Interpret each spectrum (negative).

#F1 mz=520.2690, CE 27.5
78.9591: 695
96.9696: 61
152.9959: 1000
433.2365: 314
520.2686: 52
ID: Likely formula C24H44NO9P ([M-H]-, ion C24H43NO9P-). Likely class: Glycerophospholipids.
Fragment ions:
- 520.2686: C24H43NO9P- (precursor)
- 433.2365: C21H38O7P-
- 152.9959: C3H6O5P-
- 96.9696: H2O4P-
- 78.9591: O3P-

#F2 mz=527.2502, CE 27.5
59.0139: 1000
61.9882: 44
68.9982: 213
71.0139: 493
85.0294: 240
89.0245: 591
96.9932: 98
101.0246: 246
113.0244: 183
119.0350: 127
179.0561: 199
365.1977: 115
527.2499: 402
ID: Likely formula C26H40O11 ([M-H]-, ion C26H39O11-).
Fragment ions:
- 527.2499: C26H39O11- (precursor)
- 365.1977: C20H29O6-
- 179.0561: C6H11O6-
- 119.0350: C4H7O4-
- 113.0244: C5H5O3-
- 101.0246: C4H5O3-
- 96.9932: C4HO3-
- 89.0245: C3H5O3-
- 85.0294: C4H5O2-
- 71.0139: C3H3O2-
- 68.9982: C3HO2-
- 59.0139: C2H3O2-

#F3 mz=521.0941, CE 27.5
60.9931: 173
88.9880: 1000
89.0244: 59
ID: Best ion formula, uncertain: C23H21O14-.
Fragment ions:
- 89.0244: C3H5O3-
- 88.9880: C2HO4-
- 60.9931: CHO3-

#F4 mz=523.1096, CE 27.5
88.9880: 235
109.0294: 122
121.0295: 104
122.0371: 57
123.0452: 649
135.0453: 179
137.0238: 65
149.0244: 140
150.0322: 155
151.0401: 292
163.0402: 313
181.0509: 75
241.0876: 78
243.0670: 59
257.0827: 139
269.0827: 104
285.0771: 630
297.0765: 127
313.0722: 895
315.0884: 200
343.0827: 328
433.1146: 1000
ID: Best ion formula, uncertain: C23H23O14-.
Fragment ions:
- 433.1146: C21H21O10-
- 343.0827: C18H15O7-
- 313.0722: C17H13O6-
- 297.0765: C17H13O5-
- 285.0771: C16H13O5-
- 269.0827: C16H13O4-
- 257.0827: C15H13O4-
- 241.0876: C15H13O3-
- 181.0509: C9H9O4-
- 163.0402: C9H7O3-
- 151.0401: C8H7O3-
- 150.0322: C8H6O3-•
- 149.0244: C8H5O3-
- 137.0238: C7H5O3-
- 135.0453: C8H7O2-
- 123.0452: C7H7O2-
- 121.0295: C7H5O2-
- 109.0294: C6H5O2-
- 88.9880: C2HO4-

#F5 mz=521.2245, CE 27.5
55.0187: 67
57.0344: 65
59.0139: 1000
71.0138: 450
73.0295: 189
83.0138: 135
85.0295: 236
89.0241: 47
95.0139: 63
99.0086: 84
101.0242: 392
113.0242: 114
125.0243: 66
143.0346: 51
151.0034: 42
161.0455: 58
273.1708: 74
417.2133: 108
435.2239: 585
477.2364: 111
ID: Level 3: related to the [M+HCOO]- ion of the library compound, CC1(C)C2CCC(COC3OC(COC4OCC(O)(CO)C4O)C(O)C(O)C3O)C1C2, with +CO (+27.9949 Da). Formula C22H36O11, [M+HCOO]-. The link is tentative. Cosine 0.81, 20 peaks.
Fragment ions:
- 161.0455: C6H9O5-
- 143.0346: C6H7O4-
- 125.0243: C6H5O3-
- 113.0242: C5H5O3-
- 101.0242: C4H5O3-
- 99.0086: C4H3O3-
- 95.0139: C5H3O2-
- 89.0241: C3H5O3-
- 85.0295: C4H5O2-
- 83.0138: C4H3O2-
- 73.0295: C3H5O2-
- 71.0138: C3H3O2-
- 59.0139: C2H3O2-
- 57.0344: C3H5O-
- 55.0187: C3H3O-

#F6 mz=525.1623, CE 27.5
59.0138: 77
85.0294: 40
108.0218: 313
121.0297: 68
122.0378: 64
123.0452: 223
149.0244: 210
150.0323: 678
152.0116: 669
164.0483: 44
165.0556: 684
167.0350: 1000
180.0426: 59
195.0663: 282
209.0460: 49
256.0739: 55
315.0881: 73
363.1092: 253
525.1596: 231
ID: Likely formula C24H30O13 ([M-H]-, ion C24H29O13-).
Fragment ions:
- 525.1596: C24H29O13- (precursor)
- 363.1092: C18H19O8-
- 315.0881: C17H15O6-
- 209.0460: C10H9O5-
- 195.0663: C10H11O4-
- 167.0350: C8H7O4-
- 165.0556: C9H9O3-
- 152.0116: C7H4O4-•
- 150.0323: C8H6O3-•
- 149.0244: C8H5O3-
- 123.0452: C7H7O2-
- 121.0297: C7H5O2-
- 108.0218: C6H4O2-•
- 85.0294: C4H5O2-
- 59.0138: C2H3O2-

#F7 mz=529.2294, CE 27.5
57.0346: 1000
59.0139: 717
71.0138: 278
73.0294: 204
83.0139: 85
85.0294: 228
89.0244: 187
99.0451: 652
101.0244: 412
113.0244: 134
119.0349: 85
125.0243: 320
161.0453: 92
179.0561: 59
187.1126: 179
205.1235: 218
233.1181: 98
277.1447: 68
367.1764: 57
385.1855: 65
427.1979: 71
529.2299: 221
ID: Composition C25H37O12-; not identified further.
Fragment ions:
- 529.2299: C25H37O12- (precursor)
- 427.1979: C21H31O9-
- 385.1855: C19H29O8-
- 367.1764: C19H27O7-
- 277.1447: C16H21O4-
- 233.1181: C14H17O3-
- 205.1235: C13H17O2-
- 187.1126: C13H15O-
- 179.0561: C6H11O6-
- 161.0453: C6H9O5-
- 125.0243: C6H5O3-
- 119.0349: C4H7O4-
- 113.0244: C5H5O3-
- 101.0244: C4H5O3-
- 99.0451: C5H7O2-
- 89.0244: C3H5O3-
- 85.0294: C4H5O2-
- 83.0139: C4H3O2-
- 73.0294: C3H5O2-
- 71.0138: C3H3O2-
- 59.0139: C2H3O2-
- 57.0346: C3H5O-

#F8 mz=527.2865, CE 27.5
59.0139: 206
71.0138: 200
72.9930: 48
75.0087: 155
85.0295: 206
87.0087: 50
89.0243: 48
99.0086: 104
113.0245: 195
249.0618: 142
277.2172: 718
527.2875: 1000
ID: Likely formula C27H44O10 ([M-H]-, ion C27H43O10-).
Fragment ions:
- 527.2875: C27H43O10- (precursor)
- 277.2172: C18H29O2-
- 249.0618: C9H13O8-
- 113.0245: C5H5O3-
- 99.0086: C4H3O3-
- 89.0243: C3H5O3-
- 87.0087: C3H3O3-
- 85.0295: C4H5O2-
- 75.0087: C2H3O3-
- 72.9930: C2HO3-
- 71.0138: C3H3O2-
- 59.0139: C2H3O2-
Ranked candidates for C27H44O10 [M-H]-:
- CCC=CCC=CCC=CCCCCCCCC(=O)OCC(O)COC1OC(C(=O)O)C(O)C(O)C1O (in silico) 15%
- CCC=CCC=CCC=CCCCCCCCC(=O)OCC(CO)OC1OC(C(=O)O)C(O)C(O)C1O (in silico) 3%
- not listed 82%

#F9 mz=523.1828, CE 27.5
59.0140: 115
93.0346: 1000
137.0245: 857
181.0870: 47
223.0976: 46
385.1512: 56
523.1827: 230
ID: Likely formula C25H32O12 ([M-H]-, ion C25H31O12-).
Fragment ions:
- 523.1827: C25H31O12- (precursor)
- 385.1512: C18H25O9-
- 223.0976: C12H15O4-
- 181.0870: C10H13O3-
- 137.0245: C7H5O3-
- 93.0346: C6H5O-
- 59.0140: C2H3O2-

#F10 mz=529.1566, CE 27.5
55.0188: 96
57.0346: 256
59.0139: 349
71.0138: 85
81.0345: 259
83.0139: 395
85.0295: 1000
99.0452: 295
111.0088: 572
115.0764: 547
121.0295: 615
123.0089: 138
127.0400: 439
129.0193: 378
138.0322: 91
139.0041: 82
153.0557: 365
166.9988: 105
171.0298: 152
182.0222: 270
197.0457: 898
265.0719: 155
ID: Composition C23H29O14-; not identified further.
Fragment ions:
- 265.0719: C13H13O6-
- 197.0457: C9H9O5-
- 182.0222: C8H6O5-•
- 171.0298: C7H7O5-
- 153.0557: C8H9O3-
- 129.0193: C5H5O4-
- 127.0400: C6H7O3-
- 121.0295: C7H5O2-
- 115.0764: C6H11O2-
- 111.0088: C5H3O3-
- 99.0452: C5H7O2-
- 85.0295: C4H5O2-
- 83.0139: C4H3O2-
- 81.0345: C5H5O-
- 71.0138: C3H3O2-
- 59.0139: C2H3O2-
- 57.0346: C3H5O-
- 55.0188: C3H3O-

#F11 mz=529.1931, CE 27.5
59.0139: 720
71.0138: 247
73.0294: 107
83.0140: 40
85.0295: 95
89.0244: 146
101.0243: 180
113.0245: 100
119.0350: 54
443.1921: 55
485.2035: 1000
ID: Composition C24H33O13-; not identified further.
Fragment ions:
- 485.2035: C23H33O11-
- 443.1921: C21H31O10-
- 119.0350: C4H7O4-
- 113.0245: C5H5O3-
- 101.0243: C4H5O3-
- 89.0244: C3H5O3-
- 85.0295: C4H5O2-
- 83.0140: C4H3O2-
- 73.0294: C3H5O2-
- 71.0138: C3H3O2-
- 59.0139: C2H3O2-

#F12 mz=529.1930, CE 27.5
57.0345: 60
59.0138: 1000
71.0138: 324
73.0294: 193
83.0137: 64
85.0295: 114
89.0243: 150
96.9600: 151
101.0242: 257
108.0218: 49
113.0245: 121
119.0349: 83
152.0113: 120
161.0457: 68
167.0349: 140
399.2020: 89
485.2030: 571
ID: Composition C24H33O13-; not identified further.
Fragment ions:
- 485.2030: C23H33O11-
- 399.2020: C20H31O8-
- 167.0349: C8H7O4-
- 161.0457: C6H9O5-
- 152.0113: C7H4O4-•
- 119.0349: C4H7O4-
- 113.0245: C5H5O3-
- 101.0242: C4H5O3-
- 89.0243: C3H5O3-
- 85.0295: C4H5O2-
- 83.0137: C4H3O2-
- 73.0294: C3H5O2-
- 71.0138: C3H3O2-
- 59.0138: C2H3O2-
- 57.0345: C3H5O-

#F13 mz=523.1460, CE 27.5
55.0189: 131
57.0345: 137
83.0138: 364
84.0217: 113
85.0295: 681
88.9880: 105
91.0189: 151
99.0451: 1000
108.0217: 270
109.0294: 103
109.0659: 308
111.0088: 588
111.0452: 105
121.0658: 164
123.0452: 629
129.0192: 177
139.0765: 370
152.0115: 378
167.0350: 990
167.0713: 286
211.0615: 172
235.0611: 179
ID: Likely formula C24H28O13 ([M-H]-, ion C24H27O13-).
Fragment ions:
- 235.0611: C12H11O5-
- 211.0615: C10H11O5-
- 167.0713: C9H11O3-
- 167.0350: C8H7O4-
- 152.0115: C7H4O4-•
- 139.0765: C8H11O2-
- 129.0192: C5H5O4-
- 123.0452: C7H7O2-
- 121.0658: C8H9O-
- 111.0452: C6H7O2-
- 111.0088: C5H3O3-
- 109.0659: C7H9O-
- 109.0294: C6H5O2-
- 108.0217: C6H4O2-•
- 99.0451: C5H7O2-
- 88.9880: C2HO4-
- 85.0295: C4H5O2-
- 83.0138: C4H3O2-
- 57.0345: C3H5O-
- 55.0189: C3H3O-

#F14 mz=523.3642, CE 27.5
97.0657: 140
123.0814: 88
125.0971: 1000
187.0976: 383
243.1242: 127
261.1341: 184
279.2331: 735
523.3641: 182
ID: Composition C30H51O7-; not identified further. Likely class: Glycerolipids.
Fragment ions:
- 523.3641: C30H51O7- (precursor)
- 279.2331: C18H31O2-
- 261.1341: C12H21O6-
- 243.1242: C12H19O5-
- 187.0976: C9H15O4-
- 125.0971: C8H13O-
- 123.0814: C8H11O-
- 97.0657: C6H9O-

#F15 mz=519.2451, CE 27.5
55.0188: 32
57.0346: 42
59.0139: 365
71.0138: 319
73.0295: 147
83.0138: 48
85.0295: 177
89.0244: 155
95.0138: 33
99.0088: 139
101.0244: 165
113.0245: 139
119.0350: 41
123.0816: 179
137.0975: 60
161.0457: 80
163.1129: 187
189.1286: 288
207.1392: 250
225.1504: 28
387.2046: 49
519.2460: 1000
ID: Composition C24H39O12-; not identified further.
Fragment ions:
- 519.2460: C24H39O12- (precursor)
- 207.1392: C13H19O2-
- 189.1286: C13H17O-
- 163.1129: C11H15O-
- 161.0457: C6H9O5-
- 137.0975: C9H13O-
- 123.0816: C8H11O-
- 119.0350: C4H7O4-
- 113.0245: C5H5O3-
- 101.0244: C4H5O3-
- 99.0088: C4H3O3-
- 95.0138: C5H3O2-
- 89.0244: C3H5O3-
- 85.0295: C4H5O2-
- 83.0138: C4H3O2-
- 73.0295: C3H5O2-
- 71.0138: C3H3O2-
- 59.0139: C2H3O2-
- 57.0346: C3H5O-
- 55.0188: C3H3O-

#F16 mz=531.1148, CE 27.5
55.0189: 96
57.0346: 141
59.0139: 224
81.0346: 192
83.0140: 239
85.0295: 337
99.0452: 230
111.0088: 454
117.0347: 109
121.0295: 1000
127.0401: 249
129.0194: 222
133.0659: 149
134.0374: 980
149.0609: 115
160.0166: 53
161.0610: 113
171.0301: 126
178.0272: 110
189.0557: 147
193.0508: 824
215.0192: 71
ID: Likely formula C25H24O13 ([M-H]-, ion C25H23O13-). Likely class: Carboxylic acids and derivatives.
Fragment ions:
- 215.0192: C8H7O7-
- 193.0508: C10H9O4-
- 189.0557: C11H9O3-
- 178.0272: C9H6O4-•
- 171.0301: C7H7O5-
- 161.0610: C10H9O2-
- 149.0609: C9H9O2-
- 134.0374: C8H6O2-•
- 133.0659: C9H9O-
- 129.0194: C5H5O4-
- 127.0401: C6H7O3-
- 121.0295: C7H5O2-
- 117.0347: C8H5O-
- 111.0088: C5H3O3-
- 99.0452: C5H7O2-
- 85.0295: C4H5O2-
- 83.0140: C4H3O2-
- 81.0346: C5H5O-
- 59.0139: C2H3O2-
- 57.0346: C3H5O-
- 55.0189: C3H3O-

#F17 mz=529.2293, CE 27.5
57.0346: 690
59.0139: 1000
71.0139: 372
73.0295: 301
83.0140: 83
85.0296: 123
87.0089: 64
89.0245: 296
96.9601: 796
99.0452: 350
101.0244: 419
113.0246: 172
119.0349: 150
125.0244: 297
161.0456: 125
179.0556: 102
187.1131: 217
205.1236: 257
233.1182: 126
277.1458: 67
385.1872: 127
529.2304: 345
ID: Likely formula C25H38O12 ([M-H]-, ion C25H37O12-).
Fragment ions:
- 529.2304: C25H37O12- (precursor)
- 385.1872: C19H29O8-
- 233.1182: C14H17O3-
- 205.1236: C13H17O2-
- 187.1131: C13H15O-
- 179.0556: C6H11O6-
- 161.0456: C6H9O5-
- 125.0244: C6H5O3-
- 119.0349: C4H7O4-
- 113.0246: C5H5O3-
- 101.0244: C4H5O3-
- 99.0452: C5H7O2-
- 89.0245: C3H5O3-
- 87.0089: C3H3O3-
- 85.0296: C4H5O2-
- 83.0140: C4H3O2-
- 73.0295: C3H5O2-
- 71.0139: C3H3O2-
- 59.0139: C2H3O2-
- 57.0346: C3H5O-
Ranked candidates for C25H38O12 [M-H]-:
- CC1=CC(=O)CC(C)(C)C1(O)C=CC(C)OC1OC(COC(=O)CC(C)(O)CC(=O)O)C(O)C(O)C1O 19%
- CC1=CC(=O)CC(C)(C)C1(O)C=CC(C)OC1OC(CO)C(O)C(OC(=O)CC(C)(O)CC(=O)O)C1O (in silico) 3%
- not listed 78%

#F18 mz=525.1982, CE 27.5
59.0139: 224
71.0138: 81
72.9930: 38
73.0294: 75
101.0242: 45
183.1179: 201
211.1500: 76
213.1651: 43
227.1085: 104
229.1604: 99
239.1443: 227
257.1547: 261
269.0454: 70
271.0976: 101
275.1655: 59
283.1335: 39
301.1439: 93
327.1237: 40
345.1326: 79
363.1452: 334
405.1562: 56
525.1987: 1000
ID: Composition C25H33O12-; not identified further.
Fragment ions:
- 525.1987: C25H33O12- (precursor)
- 405.1562: C21H25O8-
- 363.1452: C19H23O7-
- 345.1326: C19H21O6-
- 327.1237: C19H19O5-
- 301.1439: C18H21O4-
- 283.1335: C18H19O3-
- 275.1655: C17H23O3-
- 271.0976: C16H15O4-
- 269.0454: C15H9O5-
- 257.1547: C17H21O2-
- 239.1443: C17H19O-
- 229.1604: C16H21O-
- 213.1651: C16H21-
- 183.1179: C14H15-
- 101.0242: C4H5O3-
- 73.0294: C3H5O2-
- 72.9930: C2HO3-
- 71.0138: C3H3O2-
- 59.0139: C2H3O2-

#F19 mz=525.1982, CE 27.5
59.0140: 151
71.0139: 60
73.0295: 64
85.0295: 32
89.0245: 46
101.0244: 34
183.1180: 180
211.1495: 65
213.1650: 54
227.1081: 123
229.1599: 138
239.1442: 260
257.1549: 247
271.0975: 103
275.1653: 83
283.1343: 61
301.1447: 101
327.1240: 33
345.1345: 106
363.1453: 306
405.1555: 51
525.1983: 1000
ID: Likely formula C25H34O12 ([M-H]-, ion C25H33O12-).
Fragment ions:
- 525.1983: C25H33O12- (precursor)
- 405.1555: C21H25O8-
- 363.1453: C19H23O7-
- 345.1345: C19H21O6-
- 327.1240: C19H19O5-
- 301.1447: C18H21O4-
- 283.1343: C18H19O3-
- 275.1653: C17H23O3-
- 271.0975: C16H15O4-
- 257.1549: C17H21O2-
- 239.1442: C17H19O-
- 229.1599: C16H21O-
- 227.1081: C15H15O2-
- 213.1650: C16H21-
- 211.1495: C16H19-
- 183.1180: C14H15-
- 101.0244: C4H5O3-
- 89.0245: C3H5O3-
- 85.0295: C4H5O2-
- 73.0295: C3H5O2-
- 71.0139: C3H3O2-
- 59.0140: C2H3O2-

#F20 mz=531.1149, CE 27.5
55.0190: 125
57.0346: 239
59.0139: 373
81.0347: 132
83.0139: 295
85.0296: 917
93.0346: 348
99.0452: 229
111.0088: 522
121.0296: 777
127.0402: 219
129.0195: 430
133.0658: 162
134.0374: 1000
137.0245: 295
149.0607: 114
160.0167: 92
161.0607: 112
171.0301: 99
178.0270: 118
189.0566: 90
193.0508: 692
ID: Likely formula C25H24O13 ([M-H]-, ion C25H23O13-). Likely class: Carboxylic acids and derivatives.
Fragment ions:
- 193.0508: C10H9O4-
- 178.0270: C9H6O4-•
- 171.0301: C7H7O5-
- 161.0607: C10H9O2-
- 149.0607: C9H9O2-
- 137.0245: C7H5O3-
- 134.0374: C8H6O2-•
- 133.0658: C9H9O-
- 129.0195: C5H5O4-
- 127.0402: C6H7O3-
- 121.0296: C7H5O2-
- 111.0088: C5H3O3-
- 99.0452: C5H7O2-
- 93.0346: C6H5O-
- 85.0296: C4H5O2-
- 83.0139: C4H3O2-
- 81.0347: C5H5O-
- 59.0139: C2H3O2-
- 57.0346: C3H5O-
- 55.0190: C3H3O-

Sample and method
Study organism: Glycine max
Acquired on: Q Exactive
Study: Reference metabolome of Glycine max, several tissues, redundant spectra removed
